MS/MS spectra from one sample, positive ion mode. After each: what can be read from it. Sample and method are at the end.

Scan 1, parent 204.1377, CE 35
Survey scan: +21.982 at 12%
53.948	121
131.116	102
188.106	208	C12H14NO+
189.114	135	C12H15NO+•
204.138	999	C13H18NO+ precursor
Composition C13H18NO+; not identified further. Retention time: 13 s.
Structure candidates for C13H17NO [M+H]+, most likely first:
- 5-methoxy-1,3,3-trimethyl-2-methylideneindole, C=C1N(C)c2ccc(OC)cc2C1(C)C 10%
- (1,3,3-trimethyl-2-methylideneindol-6-yl)methanol, C=C1N(C)c2cc(CO)ccc2C1(C)C 4%
- other 86%

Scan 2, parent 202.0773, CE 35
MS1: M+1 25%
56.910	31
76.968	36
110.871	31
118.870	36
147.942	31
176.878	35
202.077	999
Unknown. Retention time: 21 s.

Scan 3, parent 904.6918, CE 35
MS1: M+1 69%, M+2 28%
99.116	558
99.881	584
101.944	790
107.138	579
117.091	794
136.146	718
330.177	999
No annotation. Retention time: 21 s.

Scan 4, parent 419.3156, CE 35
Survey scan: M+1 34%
71.085	375	C5H11+
85.101	207	C6H13+
149.023	999	C8H5O3+
203.868	94
317.819	111
Composition C26H43O4+; not identified further. Retention time: 30 s.
Structure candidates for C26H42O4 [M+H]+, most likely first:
- Diisononyl phthalate, CC(C)CCCCCCOC(=O)c1ccccc1C(=O)OCCCCCCC(C)C 30%
- Maxacalcitol, C=C1C(=CC=C2CCCC3(C)C2CCC3C(C)OCCC(C)(C)O)CC(O)CC1O 8%
- other 62%

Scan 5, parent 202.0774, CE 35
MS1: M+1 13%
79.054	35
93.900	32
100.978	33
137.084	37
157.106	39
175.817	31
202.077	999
Unknown. Retention time: 45 s.

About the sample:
Organism or sample type: Homo sapiens
Instrument: Obitrap ID-X Tribrid
Run details: clinical group: deceased body donor; decomposition stage: Skeletonised; method: HILIC, positive ESI, metabolomics; material: tibial bone; time: 790 days post-mortem
Dataset: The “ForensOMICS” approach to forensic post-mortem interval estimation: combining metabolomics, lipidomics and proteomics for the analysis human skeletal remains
